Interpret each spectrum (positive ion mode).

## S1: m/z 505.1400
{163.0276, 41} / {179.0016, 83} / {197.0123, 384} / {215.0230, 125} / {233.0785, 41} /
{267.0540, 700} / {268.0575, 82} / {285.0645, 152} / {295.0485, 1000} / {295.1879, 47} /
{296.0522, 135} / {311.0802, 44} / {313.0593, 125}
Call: Unknown. tR 149 s.

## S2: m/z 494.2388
{107.0492, 1000} C7H7O+ / {108.0526, 67} / {133.0649, 642} C9H9O+ / {134.0682, 57} / {149.0599, 80} C9H9O2+ /
{177.0912, 118} C11H13O2+ / {191.1068, 118} C12H15O2+ / {297.1482, 174} C19H21O3+ / {315.1587, 42} C19H23O4+
Call: Level 2: 1,7-bis(4-hydroxyphenyl)-5-[(2R,3R,4S,5S,6R)-3,4,5-trihydroxy-6-(hydroxymethyl)oxan-2-yl]oxyheptan-3-one | C25H32O9 | [M+NH4]+ | O=C(CCc1ccc(O)cc1)CC(CCc1ccc(O)cc1)OC1OC(CO)C(O)C(O)C1O Stereochemistry is not determined. tR 141 s.

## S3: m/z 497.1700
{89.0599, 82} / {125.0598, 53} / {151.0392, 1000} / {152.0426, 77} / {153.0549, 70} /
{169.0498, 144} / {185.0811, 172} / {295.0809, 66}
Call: Unknown. tR 145 s.

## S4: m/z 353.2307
{59.0497, 13} C3H7O+ / {85.0650, 6} C5H9O+ / {95.0492, 7} C6H7O+ / {99.0442, 10} C5H7O2+ / {107.0492, 8} C7H7O+ /
{107.0856, 7} C8H11+ / {109.0652, 6} C7H9O+ / {123.0802, 6} C8H11O+ / {125.0963, 6} C8H13O+ / {135.0804, 5} C9H11O+ /
{155.1072, 6} C9H15O2+ / {203.0705, 5} / {237.1101, 45} C11H18NaO4+ / {295.1514, 13} C14H24NaO5+ (loss of C4H10) / {335.1833, 13} /
{335.2193, 92} C18H32NaO4+ (loss of H2O) / {336.2229, 21} / {353.2306, 1000} precursor
Call: Ion C18H34NaO5+, likely [M+Na]+ of C18H34O5; structure open. tR 141 s.

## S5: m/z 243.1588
{71.0495, 805} C4H7O+ / {73.0652, 662} C4H9O+ / {81.0702, 318} C6H9+ / {85.0650, 207} C5H9O+ / {93.0700, 445} C7H9+ /
{95.0857, 326} C7H11+ / {97.0650, 631} C6H9O+ / {99.0806, 752} C6H11O+ / {107.0857, 204} C8H11+ / {111.0806, 194} C7H11O+ /
{121.1013, 185} C9H13+ / {137.1326, 260} C10H17+ / {147.1170, 227} C11H15+ (loss of C2H8O4) / {165.1277, 425} C11H17O+ (loss of C2H6O3) / {167.1069, 573} C10H15O2+ (loss of C3H8O2) /
{183.1382, 1000} C11H19O2+ (loss of C2H4O2) / {209.1177, 186} C12H17O3+ (loss of CH6O) / {227.1282, 324} C12H19O4+ (loss of CH4)
Call: Ion C13H23O4+, likely [M+H]+ of C13H22O4; structure open. tR 144 s.

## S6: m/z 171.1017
{55.0184, 73} C3H3O+ / {55.0548, 771} C4H7+ / {67.0547, 147} C5H7+ / {69.0339, 91} C4H5O+ / {69.0703, 139} C5H9+ /
{79.0545, 168} C6H7+ (loss of C3H8O3) / {81.0701, 170} C6H9+ (loss of C3H6O3) / {83.0494, 55} C5H7O+ (loss of C4H8O2) / {83.0858, 559} C6H11+ (loss of C3H4O3) / {89.0711, 45} /
{93.0700, 77} C7H9+ (loss of C2H6O3) / {97.1013, 1000} C7H13+ (loss of C2H2O3) / {98.1046, 96} / {107.0857, 250} C8H11+ (loss of CH2O2 + H2O) / {125.0962, 329} C8H13O+ (loss of CH2O2) /
{135.0805, 47} C9H11O+ (loss of 2 H2O) / {148.9772, 46} / {153.0912, 46} C9H13O2+ (loss of H2O)
Call: Composition C9H15O3+; not identified further. Class: Lactones. tR 140 s.

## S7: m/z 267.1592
{99.0442, 281} C5H7O2+ / {101.0598, 109} C5H9O2+ / {107.0856, 112} C8H11+ / {121.1013, 136} C9H13+ / {123.0805, 175} C8H11O+ /
{125.0599, 179} C7H9O2+ / {125.0962, 113} C8H13O+ / {149.0963, 171} C10H13O+ / {167.1069, 201} C10H15O2+ / {189.1275, 172} C13H17O+ (loss of C2H6O3) /
{191.1068, 238} C12H15O2+ (loss of C3H8O2) / {207.1384, 159} C13H19O2+ (loss of C2H4O2) / {209.1175, 1000} C12H17O3+ (loss of C3H6O) / {210.1209, 137} / {231.1381, 215} C15H19O2+ (loss of 2 H2O) /
{245.0698, 107} / {249.1487, 500} C15H21O3+ (loss of H2O) / {267.1580, 376} precursor
Call: Composition C15H23O4+; not identified further. tR 141 s.

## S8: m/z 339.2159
{59.0497, 92} C3H7O+ / {89.0598, 31} / {95.0494, 48} C6H7O+ / {95.0857, 33} C7H11+ / {99.0441, 60} C5H7O2+ /
{107.0492, 28} C7H7O+ / {107.0858, 36} C8H11+ / {109.0650, 44} C7H9O+ / {111.0806, 33} C7H11O+ / {123.0805, 48} C8H11O+ /
{125.0963, 36} C8H13O+ / {135.0808, 32} C9H11O+ / {153.0911, 43} C9H13O2+ / {165.0912, 29} C10H13O2+ / {265.1415, 41} /
{299.0567, 28} / {321.2050, 35} C19H29O4+ (loss of H2O) / {339.2150, 1000} precursor
Call: Composition C19H31O5+; not identified further. tR 141 s.
Candidates for C19H30O5 [M+H]+, with the chance of each: 17% CC1OC(=O)C(=CCCCCCCCCCC2C=CCOO2)C1O; 83% none of these

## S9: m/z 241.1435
{71.0495, 328} C4H7O+ / {81.0701, 262} C6H9+ / {93.0701, 371} C7H9+ / {95.0493, 372} C6H7O+ / {95.0857, 338} C7H11+ /
{97.0649, 555} C6H9O+ / {99.0442, 1000} C5H7O2+ / {107.0856, 392} C8H11+ / {109.0648, 288} C7H9O+ / {121.1013, 357} C9H13+ /
{123.0805, 363} C8H11O+ / {123.1168, 285} C9H15+ / {125.0963, 432} C8H13O+ / {137.0962, 716} C9H13O+ / {163.1121, 308} C11H15O+ (loss of C2H6O3) /
{165.0913, 477} C10H13O2+ (loss of C3H8O2) / {205.1227, 310} C13H17O2+ (loss of 2 H2O) / {223.1333, 398} C13H19O3+ (loss of H2O)
Call: Ion C13H21O4+, likely [M+H]+ of C13H20O4; structure open. tR 145 s.

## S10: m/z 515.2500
{85.0286, 106} C4H5O2+ / {89.0599, 238} C4H9O2+ / {103.0391, 125} C4H7O3+ / {107.0857, 187} C8H11+ / {109.1014, 119} C8H13+ /
{121.1014, 142} C9H13+ / {127.0391, 200} C6H7O3+ / {133.0864, 114} C6H13O3+ / {133.1013, 377} C10H13+ / {137.0962, 195} C9H13O+ /
{149.1326, 145} C11H17+ / {151.0393, 140} C8H7O3+ / {151.1120, 398} C10H15O+ / {163.1482, 112} C12H19+ / {173.1328, 129} C13H17+ /
{191.1432, 1000} C13H19O+ / {192.1467, 136} / {209.1539, 454} C13H21O2+
Call: Ion C25H39O11+, likely [M+H]+ of C25H38O11; structure open. tR 147 s.
Candidates for C25H38O11 [M+H]+, with the chance of each: 11% CC1=CC(=O)CC(C)(C)C1C=CC(C)OC1OC(CO)C(O)C(OC(=O)CC(C)(O)CC(=O)O)C1O (in silico); 3% CC1=CC(=O)CC(C)(C)C1C=CC(C)OC1OC(COC(=O)CC(C)(O)CC(=O)O)C(O)C(O)C1O (in silico); 86% none of these

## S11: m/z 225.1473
{95.0493, 199} C6H7O+ / {99.0442, 292} C5H7O2+ / {107.0857, 197} C8H11+ / {109.0285, 405} C6H5O2+ / {109.0649, 297} C7H9O+ /
{111.0805, 219} C7H11O+ / {121.1013, 204} C9H13+ / {123.0807, 247} C8H11O+ / {133.1013, 203} C10H13+ (loss of C3H8O3) / {147.1170, 189} C11H15+ (loss of C2H6O3) /
{149.0963, 318} C10H13O+ (loss of C3H8O2) / {161.0963, 295} C11H13O+ (loss of C2H8O2) / {163.1119, 307} C11H15O+ (loss of C2H6O2) / {189.0914, 295} / {191.1068, 1000} C12H15O2+ (loss of CH6O) /
{207.1383, 617} C13H19O2+ (loss of H2O) / {209.1176, 382} C12H17O3+ (loss of CH4) / {225.1476, 343} precursor
Call: Ion C13H21O3+, likely [M+H]+ of C13H20O3; structure open. tR 146 s.

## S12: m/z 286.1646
{97.0648, 83} C6H9O+ / {101.0598, 182} C5H9O2+ / {111.0805, 93} C7H11O+ / {125.0598, 933} C7H9O2+ / {126.0632, 78} /
{127.0754, 299} C7H11O2+ / {129.0546, 104} C6H9O3+ / {139.0754, 143} C8H11O2+ / {205.1225, 104} C13H17O2+ (loss of CH7NO3) / {209.1174, 499} C12H17O3+ (loss of C2H7NO2) /
{210.1208, 78} / {215.1072, 85} C14H15O2+ (loss of H9NO3) / {233.1174, 128} C14H17O3+ (loss of 2 H2O + NH3) / {251.1278, 767} C14H19O4+ (loss of H2O + NH3) / {252.1312, 133} /
{269.1382, 1000} C14H21O5+ (loss of NH3) / {270.1416, 182} / {286.1648, 81} precursor
Call: Ion C14H24NO5+, likely [M+NH4]+ of C14H20O5; structure open. tR 140 s.
Candidates for C14H20O5 [M+NH4]+, with the chance of each: 47% CC1(C2CCC(C3(C)CCC(=O)O3)O2)CCC(=O)O1; 53% none of these

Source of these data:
MS platform: Q Exactive
Study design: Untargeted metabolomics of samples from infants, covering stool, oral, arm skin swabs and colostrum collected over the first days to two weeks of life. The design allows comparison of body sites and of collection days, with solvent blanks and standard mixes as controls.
Extract: ethanol-water (9:1)
Method: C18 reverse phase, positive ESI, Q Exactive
Run type: medium control
